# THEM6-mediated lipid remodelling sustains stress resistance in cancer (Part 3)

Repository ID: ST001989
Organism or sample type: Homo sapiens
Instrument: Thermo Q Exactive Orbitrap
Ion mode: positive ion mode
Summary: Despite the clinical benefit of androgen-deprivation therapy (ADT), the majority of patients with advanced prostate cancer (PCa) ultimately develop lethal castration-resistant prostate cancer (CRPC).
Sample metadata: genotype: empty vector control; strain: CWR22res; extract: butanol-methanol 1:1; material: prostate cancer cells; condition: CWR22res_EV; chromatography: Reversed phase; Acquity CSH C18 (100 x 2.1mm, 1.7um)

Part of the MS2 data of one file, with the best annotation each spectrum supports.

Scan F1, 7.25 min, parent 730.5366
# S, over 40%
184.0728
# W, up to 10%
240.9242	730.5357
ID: phosphatidylcholine; PC 32:2; C40H76NO8P; [M+H]+.
Peak formulas, by exact mass: m/z 730.5357 C40H77NO8P+ (precursor) | m/z 184.0728 C5H15NO4P+

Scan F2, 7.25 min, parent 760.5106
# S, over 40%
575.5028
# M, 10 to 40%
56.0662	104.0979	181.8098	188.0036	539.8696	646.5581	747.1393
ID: PS 34:2, C40H74NO10P, [M+H]+; phosphatidylserine by its class-specific fragments. Sum composition; the individual chains are not resolved.
Peak formulas, by exact mass: m/z 575.5028 C37H67O4+

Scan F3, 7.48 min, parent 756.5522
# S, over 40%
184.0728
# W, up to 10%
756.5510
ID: Lipid: PC 34:3 (C42H78NO8P, [M+H]+). Sum composition; the individual chains are not resolved.
Peak formulas, by exact mass: m/z 756.5510 C42H79NO8P+ (precursor) | m/z 184.0728 C5H15NO4P+

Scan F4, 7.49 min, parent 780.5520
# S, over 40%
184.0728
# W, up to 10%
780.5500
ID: Fragments are those of a phosphatidylcholine. Mass fits PC 36:5, C44H78NO8P, as [M+H]+. Sum composition; the individual chains are not resolved.
Peak formulas, by exact mass: m/z 780.5500 C44H79NO8P+ (precursor) | m/z 184.0728 C5H15NO4P+

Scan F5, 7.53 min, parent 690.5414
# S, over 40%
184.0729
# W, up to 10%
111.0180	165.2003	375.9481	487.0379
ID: [M+H]+ of PC O-30:1, C38H76NO7P (rule-based lipid annotation). Sum composition; the individual chains are not resolved.
Peak formulas, by exact mass: m/z 184.0729 C5H15NO4P+

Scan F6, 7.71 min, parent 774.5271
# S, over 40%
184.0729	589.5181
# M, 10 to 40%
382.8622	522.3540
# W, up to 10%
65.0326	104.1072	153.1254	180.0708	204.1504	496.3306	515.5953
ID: PS 35:2, C41H76NO10P, [M+H]+; phosphatidylserine by its class-specific fragments.
Peak formulas, by exact mass: m/z 589.5181 C38H69O4+ | m/z 522.3540 C26H53NO7P+

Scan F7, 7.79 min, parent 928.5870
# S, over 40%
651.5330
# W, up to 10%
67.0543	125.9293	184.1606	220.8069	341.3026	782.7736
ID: phosphatidylinositol; PI 40:6; C49H83O13P; [M+NH4]+. Only the total of carbons and double bonds is known.
Peak formulas, by exact mass: m/z 651.5330 C43H71O4+ | m/z 341.3026 C21H41O3+ | m/z 67.0543 C5H7+

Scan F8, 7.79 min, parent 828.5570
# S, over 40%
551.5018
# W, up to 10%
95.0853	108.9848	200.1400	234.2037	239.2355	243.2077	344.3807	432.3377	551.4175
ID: Fragments are those of a phosphatidylinositol. Mass fits PI 32:0, C41H79O13P, as [M+NH4]+. Only the total of carbons and double bonds is known.
Peak formulas, by exact mass: m/z 551.5018 C35H67O4+ | m/z 239.2355 C16H31O+

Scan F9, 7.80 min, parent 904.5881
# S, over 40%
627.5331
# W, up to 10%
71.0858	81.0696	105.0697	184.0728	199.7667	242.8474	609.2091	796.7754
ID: Fragments are those of a phosphatidylinositol. Mass fits PI 38:4, C47H83O13P, as [M+NH4]+. Sum composition; the individual chains are not resolved.
Peak formulas, by exact mass: m/z 627.5331 C41H71O4+

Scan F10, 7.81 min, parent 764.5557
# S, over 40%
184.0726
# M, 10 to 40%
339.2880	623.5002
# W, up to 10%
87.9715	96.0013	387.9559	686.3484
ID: [M+H]+ of PC O-36:6, C44H78NO7P (rule-based lipid annotation).
Peak formulas, by exact mass: m/z 339.2880 C21H39O3+ | m/z 184.0726 C5H15NO4P+

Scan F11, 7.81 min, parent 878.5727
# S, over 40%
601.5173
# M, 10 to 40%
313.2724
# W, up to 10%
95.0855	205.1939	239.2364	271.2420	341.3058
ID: phosphatidylinositol; PI 36:3; C45H81O13P; [M+NH4]+. Only the total of carbons and double bonds is known.
Peak formulas, by exact mass: m/z 601.5173 C39H69O4+ | m/z 313.2724 C19H37O3+

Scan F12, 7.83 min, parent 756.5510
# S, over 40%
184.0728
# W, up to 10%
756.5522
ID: phosphatidylcholine; PC 34:3; C42H78NO8P; [M+H]+.
Peak formulas, by exact mass: m/z 756.5522 C42H79NO8P+ (precursor) | m/z 184.0728 C5H15NO4P+

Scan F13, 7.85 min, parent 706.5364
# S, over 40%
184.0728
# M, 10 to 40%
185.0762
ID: Ion C38H77NO8P+, likely [M+H]+ of C38H76NO8P; structure open. Confidence 0.97.
Peak formulas, by exact mass: m/z 184.0728 C5H15NO4P+

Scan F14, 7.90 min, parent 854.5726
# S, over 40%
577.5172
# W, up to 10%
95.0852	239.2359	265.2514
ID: Fragments are those of a phosphatidylinositol. Mass fits PI 34:1, C43H81O13P, as [M+NH4]+.
Peak formulas, by exact mass: m/z 577.5172 C37H69O4+

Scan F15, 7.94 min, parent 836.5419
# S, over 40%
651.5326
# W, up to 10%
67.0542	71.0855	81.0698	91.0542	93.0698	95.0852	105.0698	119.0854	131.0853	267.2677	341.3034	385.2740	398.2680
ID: phosphatidylserine; PS 40:6; C46H78NO10P; [M+H]+. Sum composition; the individual chains are not resolved.
Peak formulas, by exact mass: m/z 341.3034 C21H41O3+

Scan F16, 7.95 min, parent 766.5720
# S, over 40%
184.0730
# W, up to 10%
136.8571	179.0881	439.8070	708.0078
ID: Lipid: PC O-36:5 (C44H80NO7P, [M+H]+).
Peak formulas, by exact mass: m/z 184.0730 C5H15NO4P+

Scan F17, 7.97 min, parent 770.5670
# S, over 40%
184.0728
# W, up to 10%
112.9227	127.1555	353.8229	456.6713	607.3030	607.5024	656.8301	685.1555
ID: Composition C43H81NO8P+; not identified further. Confidence 1.00.
Peak formulas, by exact mass: m/z 184.0728 C5H15NO4P+

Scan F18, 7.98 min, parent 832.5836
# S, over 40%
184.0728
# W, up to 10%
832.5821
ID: Ion C48H83NO8P+, likely [M+H]+ of C48H82NO8P; structure open. Class: Glycerophospholipids. Confidence 1.00.
Peak formulas, by exact mass: m/z 832.5821 C48H83NO8P+ (precursor) | m/z 184.0728 C5H15NO4P+

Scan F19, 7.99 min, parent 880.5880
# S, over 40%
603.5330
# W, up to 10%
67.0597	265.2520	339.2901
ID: [M+NH4]+ of PI 36:2, C45H83O13P (rule-based lipid annotation). Only the total of carbons and double bonds is known.
Peak formulas, by exact mass: m/z 603.5330 C39H71O4+ | m/z 265.2520 C18H33O+

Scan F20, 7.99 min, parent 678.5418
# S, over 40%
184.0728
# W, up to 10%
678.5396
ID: ether phosphatidylcholine; PC O-29:0; C37H76NO7P; [M+H]+. Only the total of carbons and double bonds is known.
Peak formulas, by exact mass: m/z 678.5396 C37H77NO7P+ (precursor) | m/z 184.0728 C5H15NO4P+

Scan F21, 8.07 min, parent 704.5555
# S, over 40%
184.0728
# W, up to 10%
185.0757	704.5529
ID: Lipid: PC O-31:1 (C39H78NO7P, [M+H]+).
Peak formulas, by exact mass: m/z 704.5529 C39H79NO7P+ (precursor) | m/z 184.0728 C5H15NO4P+

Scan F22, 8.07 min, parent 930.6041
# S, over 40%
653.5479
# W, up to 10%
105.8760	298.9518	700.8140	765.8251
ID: Fragments are those of a phosphatidylinositol. Mass fits PI 40:5, C49H85O13P, as [M+NH4]+.

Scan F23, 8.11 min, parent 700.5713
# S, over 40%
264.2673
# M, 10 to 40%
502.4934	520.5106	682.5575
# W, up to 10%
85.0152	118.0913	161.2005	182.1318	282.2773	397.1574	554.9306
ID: hexosylceramide; HexCer 18:1;O2/16:0; C40H77NO8; [M+H]+. Double-bond positions are not determined.
Peak formulas, by exact mass: m/z 682.5575 C40H76NO7+ (loss of H2O) | m/z 282.2773 C18H36NO+ | m/z 264.2673 C18H34N+

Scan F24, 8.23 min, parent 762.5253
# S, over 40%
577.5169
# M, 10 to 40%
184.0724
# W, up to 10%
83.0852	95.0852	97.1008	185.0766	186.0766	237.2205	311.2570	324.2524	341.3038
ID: Lipid: PS 34:1 (C40H76NO10P, [M+H]+).
Peak formulas, by exact mass: m/z 577.5169 C37H69O4+

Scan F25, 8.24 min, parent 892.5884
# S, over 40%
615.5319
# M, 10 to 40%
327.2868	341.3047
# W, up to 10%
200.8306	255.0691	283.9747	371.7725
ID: PI 37:3, C46H83O13P, [M+NH4]+; phosphatidylinositol by its class-specific fragments. Only the total of carbons and double bonds is known.
Peak formulas, by exact mass: m/z 615.5319 C40H71O4+ | m/z 341.3047 C21H41O3+ | m/z 255.0691 C8H15O9+

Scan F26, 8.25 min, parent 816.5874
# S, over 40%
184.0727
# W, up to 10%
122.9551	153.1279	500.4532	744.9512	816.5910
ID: Level 3: PC O-40:8 | C48H82NO7P | [M+H]+. Only the total of carbons and double bonds is known.
Peak formulas, by exact mass: m/z 816.5910 C48H83NO7P+ (precursor) | m/z 184.0727 C5H15NO4P+

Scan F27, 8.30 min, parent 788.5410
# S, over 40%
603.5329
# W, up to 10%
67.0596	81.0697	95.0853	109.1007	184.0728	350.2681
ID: Fragments are those of a phosphatidylserine. Mass fits PS 36:2, C42H78NO10P, as [M+H]+. Only the total of carbons and double bonds is known.
Peak formulas, by exact mass: m/z 603.5329 C39H71O4+

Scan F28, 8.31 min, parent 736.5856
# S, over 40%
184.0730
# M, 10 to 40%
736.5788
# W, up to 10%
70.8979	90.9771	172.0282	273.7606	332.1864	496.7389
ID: No confident match or formula.

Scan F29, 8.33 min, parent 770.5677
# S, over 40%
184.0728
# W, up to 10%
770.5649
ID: Composition C43H81NO8P+; not identified further. Confidence 0.93.
Peak formulas, by exact mass: m/z 770.5649 C43H81NO8P+ (precursor) | m/z 184.0728 C5H15NO4P+

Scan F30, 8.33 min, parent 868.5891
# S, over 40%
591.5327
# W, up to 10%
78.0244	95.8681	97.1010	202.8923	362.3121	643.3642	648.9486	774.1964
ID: Fragments are those of a phosphatidylinositol. Mass fits PI 35:1, C44H83O13P, as [M+NH4]+. Only the total of carbons and double bonds is known.
Peak formulas, by exact mass: m/z 591.5327 C38H71O4+

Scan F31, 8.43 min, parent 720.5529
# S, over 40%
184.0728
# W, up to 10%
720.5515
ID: Composition C39H79NO8P+; not identified further. Class: Glycerophospholipids. Confidence 0.99.
Peak formulas, by exact mass: m/z 720.5515 C39H79NO8P+ (precursor) | m/z 184.0728 C5H15NO4P+

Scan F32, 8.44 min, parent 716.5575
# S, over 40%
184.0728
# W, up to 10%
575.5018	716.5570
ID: Ion C40H79NO7P+, likely [M+H]+ of C40H78NO7P; structure open. Confidence 0.95.
Peak formulas, by exact mass: m/z 716.5570 C40H79NO7P+ (precursor) | m/z 575.5018 C37H67O4+ | m/z 184.0728 C5H15NO4P+

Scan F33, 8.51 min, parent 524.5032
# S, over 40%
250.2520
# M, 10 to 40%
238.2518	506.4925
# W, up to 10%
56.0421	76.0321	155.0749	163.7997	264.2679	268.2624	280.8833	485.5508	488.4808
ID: Ion C33H66NO3+, likely [M+H]+ of C33H65NO3; structure open. Confidence 0.99.
Peak formulas, by exact mass: m/z 506.4925 C33H64NO2+ (loss of H2O) | m/z 488.4808 C33H62NO+ (loss of 2 H2O) | m/z 268.2624 C17H34NO+ | m/z 264.2679 C18H34N+ | m/z 250.2520 C17H32N+ | m/z 238.2518 C16H32N+
